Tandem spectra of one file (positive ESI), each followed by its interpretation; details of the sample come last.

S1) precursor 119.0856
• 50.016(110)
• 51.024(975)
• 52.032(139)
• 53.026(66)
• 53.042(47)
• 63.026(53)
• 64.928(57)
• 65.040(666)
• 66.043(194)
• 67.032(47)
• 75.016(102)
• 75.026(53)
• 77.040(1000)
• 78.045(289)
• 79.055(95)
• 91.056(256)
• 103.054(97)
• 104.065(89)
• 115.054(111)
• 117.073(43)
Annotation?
The ion is C9H11+. Observed at 169 s.
Assigned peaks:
51.024 C4H3+
77.040 C6H5+
79.055 C6H7+
91.056 C7H7+
103.054 C8H7+

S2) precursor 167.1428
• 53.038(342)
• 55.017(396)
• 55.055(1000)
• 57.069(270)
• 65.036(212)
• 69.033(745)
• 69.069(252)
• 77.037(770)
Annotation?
The ion is C11H19O+. Observed at 141 s.
Assigned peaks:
53.038 C4H5+
55.017 C3H3O+
55.055 C4H7+
57.069 C4H9+
69.033 C4H5O+
69.069 C5H9+
77.037 C6H5+

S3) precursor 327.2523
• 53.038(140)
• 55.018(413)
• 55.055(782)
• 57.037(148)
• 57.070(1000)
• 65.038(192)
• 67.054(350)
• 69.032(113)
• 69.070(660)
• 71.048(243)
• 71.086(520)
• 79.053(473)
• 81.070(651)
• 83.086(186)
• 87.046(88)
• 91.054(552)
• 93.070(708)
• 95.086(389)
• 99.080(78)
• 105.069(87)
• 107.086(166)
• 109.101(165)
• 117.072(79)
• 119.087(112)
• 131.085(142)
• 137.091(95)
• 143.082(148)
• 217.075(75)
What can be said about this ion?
Ion C19H35O4+, likely [M+H]+ of C19H34O4; structure open. Observed at 205 s.
Assigned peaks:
53.038 C4H5+
55.018 C3H3O+
55.055 C4H7+
57.070 C4H9+
65.038 C5H5+
67.054 C5H7+
69.032 C4H5O+
69.070 C5H9+
71.048 C4H7O+
71.086 C5H11+
79.053 C6H7+
81.070 C6H9+
83.086 C6H11+
91.054 C7H7+
93.070 C7H9+
95.086 C7H11+
99.080 C6H11O+
105.069 C8H9+
107.086 C8H11+
109.101 C8H13+
131.085 C10H11+

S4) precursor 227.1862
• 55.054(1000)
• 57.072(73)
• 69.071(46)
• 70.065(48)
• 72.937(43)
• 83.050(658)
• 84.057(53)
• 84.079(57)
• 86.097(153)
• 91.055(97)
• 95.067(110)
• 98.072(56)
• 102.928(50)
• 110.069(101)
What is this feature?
Ion C11H23N4O+, likely [M+H]+ of C11H22N4O; structure open. Observed at 55 s.
Assigned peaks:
55.054 C4H7+
69.071 C5H9+
70.065 C4H8N+
83.050 C5H7O+
86.097 C5H12N+
91.055 C7H7+

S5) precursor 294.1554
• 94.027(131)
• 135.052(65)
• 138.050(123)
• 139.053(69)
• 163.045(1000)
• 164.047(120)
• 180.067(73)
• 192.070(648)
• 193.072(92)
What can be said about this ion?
Unknown. Observed at 57 s.

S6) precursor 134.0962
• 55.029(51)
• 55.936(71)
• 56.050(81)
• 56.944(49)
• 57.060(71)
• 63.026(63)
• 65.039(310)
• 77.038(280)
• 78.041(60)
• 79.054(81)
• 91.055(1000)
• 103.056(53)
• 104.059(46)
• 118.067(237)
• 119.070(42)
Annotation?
The ion is C9H12N+. Observed at 81 s.
Assigned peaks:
56.050 C3H6N+
65.039 C5H5+
77.038 C6H5+
79.054 C6H7+
91.055 C7H7+

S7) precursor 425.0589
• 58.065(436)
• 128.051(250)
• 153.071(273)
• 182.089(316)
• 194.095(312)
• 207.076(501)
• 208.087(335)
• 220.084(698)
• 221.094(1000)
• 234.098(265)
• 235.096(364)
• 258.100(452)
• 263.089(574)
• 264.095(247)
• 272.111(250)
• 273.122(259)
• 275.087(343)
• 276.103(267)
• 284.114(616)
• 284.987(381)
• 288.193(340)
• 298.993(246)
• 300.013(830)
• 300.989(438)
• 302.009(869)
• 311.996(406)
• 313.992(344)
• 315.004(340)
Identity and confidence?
Not annotated. Observed at 120 s.

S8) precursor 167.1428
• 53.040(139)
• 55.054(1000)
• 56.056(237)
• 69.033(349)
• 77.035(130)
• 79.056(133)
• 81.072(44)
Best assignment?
The ion is C11H19O+. Observed at 139 s.
Assigned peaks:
53.040 C4H5+
55.054 C4H7+
69.033 C4H5O+

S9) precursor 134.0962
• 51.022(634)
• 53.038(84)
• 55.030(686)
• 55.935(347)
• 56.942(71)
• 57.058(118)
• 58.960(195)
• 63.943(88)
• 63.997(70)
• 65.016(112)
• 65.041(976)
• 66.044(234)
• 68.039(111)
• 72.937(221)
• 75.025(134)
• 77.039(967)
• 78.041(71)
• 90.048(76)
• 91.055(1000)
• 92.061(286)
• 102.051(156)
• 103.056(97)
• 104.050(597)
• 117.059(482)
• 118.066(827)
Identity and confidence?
The ion is C9H12N+. Observed at 82 s.
Assigned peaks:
51.022 C4H3+
53.038 C4H5+
77.039 C6H5+
91.055 C7H7+
104.050 C7H6N+
118.066 C8H8N+

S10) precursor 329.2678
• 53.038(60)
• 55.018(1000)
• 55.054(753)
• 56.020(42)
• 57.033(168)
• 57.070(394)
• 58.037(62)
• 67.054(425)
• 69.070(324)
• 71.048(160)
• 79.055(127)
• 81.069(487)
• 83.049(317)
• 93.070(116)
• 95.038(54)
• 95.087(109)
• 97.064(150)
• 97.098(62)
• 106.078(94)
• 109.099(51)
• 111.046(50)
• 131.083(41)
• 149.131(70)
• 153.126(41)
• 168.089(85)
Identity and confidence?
Ion C19H37O4+, likely [M+H]+ of C19H36O4; structure open. Observed at 184 s.
Assigned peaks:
53.038 C4H5+
55.018 C3H3O+
55.054 C4H7+
57.033 C3H5O+
57.070 C4H9+
67.054 C5H7+
69.070 C5H9+
71.048 C4H7O+
79.055 C6H7+
81.069 C6H9+
83.049 C5H7O+
93.070 C7H9+
97.064 C6H9O+
149.131 C11H17+
153.126 C10H17O+

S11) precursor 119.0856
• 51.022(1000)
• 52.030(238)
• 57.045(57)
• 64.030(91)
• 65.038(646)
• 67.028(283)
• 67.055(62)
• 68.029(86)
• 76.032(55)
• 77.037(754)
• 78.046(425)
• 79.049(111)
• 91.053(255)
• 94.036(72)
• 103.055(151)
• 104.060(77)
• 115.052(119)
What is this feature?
The ion is C9H11+. Observed at 169 s.
Assigned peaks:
51.022 C4H3+
65.038 C5H5+
67.055 C5H7+
77.037 C6H5+
91.053 C7H7+
103.055 C8H7+

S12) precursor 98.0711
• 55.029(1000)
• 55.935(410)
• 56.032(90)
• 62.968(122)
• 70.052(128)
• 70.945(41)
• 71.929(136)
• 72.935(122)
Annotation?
Ion C4H8N3+, likely [M+H]+ of C4H7N3; structure open. Observed at 60 s.
Assigned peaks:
55.029 C2H3N2+

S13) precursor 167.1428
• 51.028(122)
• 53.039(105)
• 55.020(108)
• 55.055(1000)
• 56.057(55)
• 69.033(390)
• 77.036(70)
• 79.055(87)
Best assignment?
The ion is C11H19O+. Observed at 139 s.
Assigned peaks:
53.039 C4H5+
55.055 C4H7+
69.033 C4H5O+
79.055 C6H7+

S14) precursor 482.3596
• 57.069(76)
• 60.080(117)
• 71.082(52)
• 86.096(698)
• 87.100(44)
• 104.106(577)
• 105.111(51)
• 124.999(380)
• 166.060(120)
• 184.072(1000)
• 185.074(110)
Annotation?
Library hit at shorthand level: LPC O-16:0 | C24H52NO6P | [M+H]+. Observed at 204 s.
Assigned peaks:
57.069 C4H9+
60.080 C3H10N+
86.096 C5H12N+
104.106 C5H14NO+
124.999 C2H6O4P+
184.072 C5H15NO4P+

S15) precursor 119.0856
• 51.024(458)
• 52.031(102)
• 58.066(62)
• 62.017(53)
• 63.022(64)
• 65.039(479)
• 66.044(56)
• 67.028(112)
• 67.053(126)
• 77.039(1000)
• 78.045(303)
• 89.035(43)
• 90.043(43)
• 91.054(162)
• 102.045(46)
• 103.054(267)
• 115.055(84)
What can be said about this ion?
The ion is C9H11+. Observed at 168 s.
Assigned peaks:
51.024 C4H3+
63.022 C5H3+
65.039 C5H5+
77.039 C6H5+
91.054 C7H7+
103.054 C8H7+

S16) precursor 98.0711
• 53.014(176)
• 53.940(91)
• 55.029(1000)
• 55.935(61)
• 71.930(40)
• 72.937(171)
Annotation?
Ion C4H8N3+, likely [M+H]+ of C4H7N3; structure open. Observed at 61 s.
Assigned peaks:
53.014 C2HN2+
55.029 C2H3N2+

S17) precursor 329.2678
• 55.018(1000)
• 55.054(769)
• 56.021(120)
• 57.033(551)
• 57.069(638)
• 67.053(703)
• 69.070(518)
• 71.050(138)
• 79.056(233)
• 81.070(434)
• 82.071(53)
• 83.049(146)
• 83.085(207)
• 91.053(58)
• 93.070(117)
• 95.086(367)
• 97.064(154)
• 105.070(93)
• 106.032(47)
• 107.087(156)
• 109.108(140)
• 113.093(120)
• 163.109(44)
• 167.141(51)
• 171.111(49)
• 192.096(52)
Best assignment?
Ion C19H37O4+, likely [M+H]+ of C19H36O4; structure open. Observed at 183 s.
Assigned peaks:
55.018 C3H3O+
55.054 C4H7+
57.033 C3H5O+
57.069 C4H9+
67.053 C5H7+
69.070 C5H9+
71.050 C4H7O+
79.056 C6H7+
81.070 C6H9+
83.049 C5H7O+
83.085 C6H11+
91.053 C7H7+
93.070 C7H9+
95.086 C7H11+
97.064 C6H9O+
105.070 C8H9+
167.141 C11H19O+

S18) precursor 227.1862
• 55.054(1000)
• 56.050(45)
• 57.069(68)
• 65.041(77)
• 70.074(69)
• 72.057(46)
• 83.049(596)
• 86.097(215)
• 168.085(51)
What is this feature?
Ion C11H23N4O+, likely [M+H]+ of C11H22N4O; structure open. Observed at 55 s.
Assigned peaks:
55.054 C4H7+
56.050 C3H6N+
57.069 C4H9+
83.049 C5H7O+
86.097 C5H12N+

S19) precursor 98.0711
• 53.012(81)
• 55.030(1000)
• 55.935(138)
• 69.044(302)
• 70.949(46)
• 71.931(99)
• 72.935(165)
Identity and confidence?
Ion C4H8N3+, likely [M+H]+ of C4H7N3; structure open. Observed at 60 s.
Assigned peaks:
55.030 C2H3N2+
69.044 C3H5N2+

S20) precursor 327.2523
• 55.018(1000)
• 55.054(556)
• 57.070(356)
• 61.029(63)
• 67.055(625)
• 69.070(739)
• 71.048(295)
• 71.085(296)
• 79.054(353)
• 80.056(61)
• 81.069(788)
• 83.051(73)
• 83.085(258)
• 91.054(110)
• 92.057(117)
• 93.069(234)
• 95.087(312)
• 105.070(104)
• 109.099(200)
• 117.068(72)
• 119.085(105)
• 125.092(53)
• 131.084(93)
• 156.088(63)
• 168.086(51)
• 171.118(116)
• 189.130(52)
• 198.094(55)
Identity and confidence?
The ion is C19H35O4+. Observed at 206 s.
Assigned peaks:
55.018 C3H3O+
55.054 C4H7+
57.070 C4H9+
61.029 C2H5O2+
67.055 C5H7+
69.070 C5H9+
71.048 C4H7O+
71.085 C5H11+
79.054 C6H7+
81.069 C6H9+
83.085 C6H11+
91.054 C7H7+
93.069 C7H9+
105.070 C8H9+
119.085 C9H11+
131.084 C10H11+
171.118 C13H15+

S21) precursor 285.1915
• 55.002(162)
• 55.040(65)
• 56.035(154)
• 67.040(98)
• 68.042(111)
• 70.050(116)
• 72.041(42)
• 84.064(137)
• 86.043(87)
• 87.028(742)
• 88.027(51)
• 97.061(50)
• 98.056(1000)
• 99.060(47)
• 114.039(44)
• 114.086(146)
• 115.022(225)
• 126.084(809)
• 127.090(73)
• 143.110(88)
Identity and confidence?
Unknown. Observed at 54 s.

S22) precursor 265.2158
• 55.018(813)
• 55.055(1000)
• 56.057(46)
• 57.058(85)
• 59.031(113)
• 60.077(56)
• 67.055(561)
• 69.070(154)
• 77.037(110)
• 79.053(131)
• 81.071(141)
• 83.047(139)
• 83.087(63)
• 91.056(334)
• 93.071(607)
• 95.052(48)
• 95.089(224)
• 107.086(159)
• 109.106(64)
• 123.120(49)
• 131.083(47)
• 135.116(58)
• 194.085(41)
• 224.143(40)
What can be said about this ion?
The ion is C17H29O2+. Observed at 200 s.
Assigned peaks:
55.018 C3H3O+
55.055 C4H7+
67.055 C5H7+
69.070 C5H9+
79.053 C6H7+
81.071 C6H9+
83.087 C6H11+
93.071 C7H9+
107.086 C8H11+
135.116 C10H15+

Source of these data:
Study organism: Marine sponges, algae and tunicates
Study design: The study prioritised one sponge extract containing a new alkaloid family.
This injection: method: UPLC-QTOF MS/MS, Agilent 6545; material: marine sponge n-BuOH extract; extract: n-BuOH partition of EtOH extract
Project: Marine Specimens Lab
